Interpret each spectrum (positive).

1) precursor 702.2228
163.039;100 = C9H7O3+,
365.084;69,
325.092;47 = C15H17O8+,
307.082;18 = C15H15O7+,
164.043;11,
181.048;8,
326.095;5,
308.082;4 = C7H18NO12+,
366.088;3,
165.053;3,
343.105;3
Assignment: The ion is C30H40NO18+. Eluted at 1.4 min.

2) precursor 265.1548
177.055;100 = C10H9O3+ feruloyl acylium,
145.028;99 = C9H5O2+,
117.033;27 = C8H5O+,
149.060;24 = C9H9O2+ (piece *C=Cc1ccc(O)c(OC)c1),
178.058;9,
146.031;7,
89.038;4 = C7H5+,
134.035;4
Assignment: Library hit: Feruloylputrescine; C14H20N2O3; [M+H]+; c1c(C=CC(=O)NCCCCN)ccc(O)c1OC. Eluted at 2.0 min.

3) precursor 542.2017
234.079;100 = C9H16NO4S+,
251.108;29 = C12H17N3OS+•,
380.149;26 = C14H26N3O7S+,
162.023;24 = C5H8NO3S+,
130.050;19 = C5H8NO3+,
131.051;18,
305.117;14 = C12H21N2O5S+,
148.078;14 = C6H14NOS+,
235.081;10,
216.071;8 = C5H14NO8+,
208.060;8 = C10H10NO4+,
144.009;6,
381.155;6,
256.082;5 = C11H14NO6+,
238.072;5,
252.104;5,
317.118;4,
129.064;4,
145.061;4,
363.121;4,
113.043;3,
310.134;3,
542.201;3 = precursor,
120.078;3,
116.013;3,
136.057;3,
306.121;3,
307.116;3
Assignment: Likely formula C20H35N3O12S ([M+H]+, ion C20H36N3O12S+). Eluted at 0.6 min.

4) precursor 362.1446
163.039;100 = C9H7O3+,
123.044;40 = C7H7O2+,
135.043;13 = C8H7O2+,
165.054;12 = C9H9O3+,
145.028;7 = C9H5O2+,
307.082;6,
164.041;6,
145.050;6 = C6H9O4+,
127.037;5,
239.027;4,
89.038;4,
257.038;4,
97.028;4
Assignment: Likely formula C15H20O9 ([M+NH4]+, ion C15H24NO9+). Eluted at 1.4 min.
Chance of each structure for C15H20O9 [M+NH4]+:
  18% O=C(C=Cc1ccc(O)c(O)c1)OCC(O)C(O)C(O)C(O)CO (in silico)
  82% something else

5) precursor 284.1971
266.186;100 = C14H24N3O2+ (loss of H2O),
124.087;97 = C6H10N3+,
125.071;89 = C6H9N2O+,
142.097;80 = C6H12N3O+,
81.045;56 = C4H5N2+,
107.060;45 = C6H7N2+,
95.060;25 = C5H7N2+,
248.175;25 = C14H22N3O+ (loss of 2 H2O),
284.197;16 = precursor,
267.190;14,
143.101;6,
108.064;5,
126.073;5,
249.179;4,
83.061;4 = C4H7N2+,
97.101;2,
82.050;2,
188.073;2
Assignment: Likely formula C14H25N3O3 ([M+H]+, ion C14H26N3O3+). Eluted at 0.9 min.
Chance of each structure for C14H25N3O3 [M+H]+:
  7% CCCCCC(O)CC(=O)NC(CO)Cc1cnc[nH]1 (in silico)
  3% CCC(O)CCCCC(=O)NC(CO)Cc1cnc[nH]1 (in silico)
  3% O=C(CCCCCCCO)NC(CO)Cc1cnc[nH]1 (in silico)
  87% something else

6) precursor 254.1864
95.061;100 = C5H7N2+,
112.087;62 = C5H10N3+,
236.176;14 = C13H22N3O+ (loss of H2O),
254.188;9 = precursor,
96.064;5,
218.165;4 = C13H20N3+ (loss of 2 H2O),
83.061;4,
113.089;2
Assignment: The ion is C13H24N3O2+. Class: Fatty Acyls. Eluted at 1.2 min.

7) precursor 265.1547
177.055;100 = C10H9O3+ feruloyl acylium,
145.028;80 = C9H5O2+,
117.034;21 = C8H5O+,
149.058;17,
146.032;5,
150.063;4,
178.057;4,
134.035;4,
89.038;4 = C7H5+,
163.038;3,
207.065;3
Assignment: Feruloylputrescine, C14H20N2O3, [M+H]+, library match (level 2). SMILES COc1cc(C=CC(=O)NCCCCN)ccc1O A positional isomer or stereoisomer could give the same spectrum. Eluted at 1.1 min.

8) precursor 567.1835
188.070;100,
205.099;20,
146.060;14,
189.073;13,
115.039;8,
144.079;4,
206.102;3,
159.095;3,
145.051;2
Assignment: No annotation. Eluted at 0.9 min.

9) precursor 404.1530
404.152;100 = precursor,
287.112;18 = C13H19O7+,
242.099;11 = C9H17NNaO5+,
105.070;4 = C8H9+,
196.097;4 = C10H14NO3+,
333.121;4
Assignment: Likely formula C15H27NO10 ([M+Na]+, ion C15H27NNaO10+). Eluted at 0.7 min.
Chance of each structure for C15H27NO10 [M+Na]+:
  19% CC(C)(COC1OC(CO)C(O)C(O)C1O)C(O)C(=O)NCCC(=O)O
  81% something else

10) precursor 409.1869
188.071;100 = C11H10NO2+,
146.060;35 = C9H8NO+,
205.097;20 = C11H13N2O2+,
189.073;13,
144.080;6 = C10H10N+,
159.091;5 = C10H11N2+,
132.080;3,
147.063;3,
118.065;2,
206.102;2
Assignment: The ion is C22H25N4O4+. Class: Indoles and derivatives. Eluted at 0.9 min.
Chance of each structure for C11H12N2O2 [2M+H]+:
  30% Tryptophan, NC(Cc1c[nH]c2ccccc12)C(=O)O
  70% something else

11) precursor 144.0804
144.080;100 = precursor,
115.054;69 = C9H7+ (loss of CH3N),
117.059;43,
91.054;19 = C7H7+ (loss of C3H3N),
142.065;18,
116.059;15,
128.051;10,
127.054;8 = C10H7+ (loss of NH3),
103.055;8 = C8H7+ (loss of C2H3N),
118.064;7,
89.038;6 = C7H5+ (loss of C3H5N),
129.055;3,
90.045;2,
126.047;2,
92.059;2,
141.056;1
Assignment: The ion is C10H10N+. Class: Indoles and derivatives. Eluted at 1.2 min.

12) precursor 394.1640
162.023;100 = C5H8NO3S+,
179.048;82,
233.060;30 = C8H13N2O4S+,
116.015;22,
144.011;18 = C5H6NO2S+,
130.050;14 = C5H8NO3+,
76.023;11,
145.065;9 = C10H9O+,
308.086;9,
142.033;8 = C6H8NOS+,
163.023;8,
291.069;7,
170.029;6 = C3H8NO7+,
319.133;6 = C13H23N2O5S+ (loss of C2H5NO2),
265.123;5,
215.047;5,
187.054;5,
245.062;5 = C14H13O2S+,
58.999;5,
134.080;4 = C5H12NO3+
Assignment: Likely formula C15H27N3O7S ([M+H]+, ion C15H28N3O7S+). Eluted at 0.7 min.
Chance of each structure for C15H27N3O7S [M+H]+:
  14% CC(C)(CCO)SCC(NC(=O)CCC(N)C(=O)O)C(=O)NCC(=O)O
  86% something else

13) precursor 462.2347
265.143;100 = C15H21O4+,
247.132;61 = C15H19O3+,
187.112;34 = C13H15O+,
203.107;28 = C13H15O2+,
217.122;23 = C14H17O2+,
175.075;23 = C11H11O2+,
229.122;21 = C15H17O2+,
201.127;19 = C14H17O+,
266.147;18,
135.080;16 = C9H11O+,
159.116;14 = C12H15+,
189.092;14 = C12H13O2+,
211.110;13,
219.138;13 = C14H19O2+,
193.086;13 = C11H13O3+,
161.096;13 = C11H13O+,
173.134;13,
199.110;12,
159.081;11 = C11H11O+,
147.080;10 = C10H11O+,
165.093;10,
248.137;9,
339.110;9,
235.134;9,
175.109;8,
183.118;8 = C14H15+,
188.118;8,
131.085;7 = C10H11+,
121.063;7,
173.093;7,
149.097;7 = C10H13O+,
157.101;7 = C12H13+,
172.088;7,
123.080;7 = C8H11O+,
145.099;6,
143.086;6 = C11H11+
Assignment: Likely formula C21H32O10 ([M+NH4]+, ion C21H36NO10+). Eluted at 1.9 min.
Chance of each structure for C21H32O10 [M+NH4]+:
  27% dihydrophaseic acid 4-O-glucoside, CC(C=CC1(O)C2(C)COC1(C)CC(OC1OC(CO)C(O)C(O)C1O)C2)=CC(=O)O
  5% CC1C2(OC3OC(CO)C(O)C(O)C3O)CC34CC(=O)OC3(CC(O)C4C)C1(C)CO2
  68% something else

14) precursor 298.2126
280.202;100 = C15H26N3O2+ (loss of H2O),
125.071;60 = C6H9N2O+,
142.097;49 = C6H12N3O+,
124.087;46 = C6H10N3+,
81.045;20 = C4H5N2+,
298.211;19 = precursor,
107.060;17 = C6H7N2+,
281.201;14,
95.061;14 = C5H7N2+,
89.060;9,
85.029;6 = C4H5O2+,
126.072;4,
133.089;4,
143.101;4
Assignment: Likely formula C15H27N3O3 ([M+H]+, ion C15H28N3O3+). Eluted at 2.1 min.

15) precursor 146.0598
91.054;100 = C7H7+ (loss of C2HNO),
117.057;98 = C8H7N+•,
118.064;83 = C8H8N+ (loss of CO),
143.073;51,
144.080;45,
115.054;26,
119.068;10,
128.050;8 = C9H6N+ (loss of H2O),
142.065;8,
90.046;7,
116.056;6,
92.059;5,
103.052;4
Assignment: The ion is C9H8NO+. May be an in-source fragment. Eluted at 0.9 min.

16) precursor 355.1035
163.039;100 = C9H7O3+,
135.044;20 = C8H7O2+,
145.028;13 = C9H5O2+,
117.033;6 = C8H5O+,
164.042;5,
177.055;5,
159.102;3
Assignment: Putatively Chlorogenic Acid (C16H18O9, [M+H]+): c1(O)cc(C=CC(=O)OC2CC(O)(C(=O)O)CC(O)C2O)ccc1O The spectrum does not separate it from Cryptochlorogenic acid (O=C(C=Cc1ccc(O)c(O)c1)OC1C(O)CC(O)(C(=O)O)CC1O). Eluted at 2.0 min.

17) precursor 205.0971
118.065;100 = C8H8N+ (piece *c1c[nH]c2ccccc12),
146.060;97 = C9H8NO+ (loss of C2H5NO),
143.073;56 = C10H9N+•,
144.080;48 = C10H10N+ (loss of CH3NO2),
132.081;31 = C9H10N+ (piece *Cc1c[nH]c2ccccc12),
142.065;28 = C10H8N+ (loss of CH5NO2),
115.054;23 = C9H7+ (loss of C2H6N2O2),
130.065;22 = C9H8N+ indolylmethyl (quinolinium),
170.060;19 = C11H8NO+ (loss of H2O + NH3),
117.058;15,
159.092;15 = C10H11N2+ tryptophan immonium,
188.070;14 = C11H10NO2+ (loss of NH3),
147.063;8,
91.054;8 = C7H7+,
119.068;7,
145.084;4,
116.058;4,
155.060;3,
160.076;3,
133.084;2,
131.070;2
Assignment: C11H12N2O2, seen as [M+H]+. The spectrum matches Tryptophan, c1cccc2[nH]cc(CC(N)C(=O)O)c12 (MSI level 2). Stereochemistry is not determined. Eluted at 0.9 min.

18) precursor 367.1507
188.070;100 = C11H10NO2+,
146.059;88 = C9H8NO+,
144.080;39 = C10H10N+,
156.081;29 = C11H10N+,
130.065;27 = C9H8N+ indolylmethyl (quinolinium),
229.097;26 = C13H13N2O2+,
332.113;23 = C17H18NO6+ (loss of H2O + NH3),
170.060;19 = C11H8NO+,
132.081;15 = C9H10N+,
183.092;15 = C12H11N2+,
118.066;14 = C8H8N+,
218.066;14 = C8H12NO6+,
276.123;14 = C15H18NO4+ (loss of C2H5NO3),
258.109;13 = C12H18O6+•,
168.080;12 = C12H10N+,
172.062;12 = C10H8N2O+•,
189.072;11,
303.134;8 = C16H19N2O4+ (loss of CH2O2 + H2O),
159.092;8 = C10H11N2+ tryptophan immonium,
230.079;8,
147.063;7,
184.078;5,
202.079;5,
157.081;5,
182.059;5 = C12H8NO+,
349.140;4,
131.068;4,
160.076;4 = C10H10NO+,
143.071;4 = C7H11O3+,
220.079;4,
240.102;4 = C15H14NO2+,
171.096;4,
331.127;4,
210.091;4 = C14H12NO+,
333.115;4,
198.095;4
Assignment: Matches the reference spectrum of 1-beta-D-Glucopyranosyl-L-tryptophan. Formula C17H22N2O7, ion [M+H]+, structure NC(Cc1cn(C2OC(CO)C(O)C(O)C2O)c2ccccc12)C(=O)O. No standard was run, so an isomer is possible. Eluted at 0.8 min.

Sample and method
Species: Solanum lycopersicum
Acquired on: maXis
Preparation in this study: Ethanol-water (19:1) extraction of frozen solid tomato; C18 reverse-phase UHPLC on Bruker maXis Impact, positive ESI, MS and MS/MS.
Treatment: fresh
Setting: Grocery Store
Material: tomato fruit
Strain: cherry tomato
Method: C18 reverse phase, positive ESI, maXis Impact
Time: day 4
Extract: ethanol-water (19:1)
Organic: yes
Title: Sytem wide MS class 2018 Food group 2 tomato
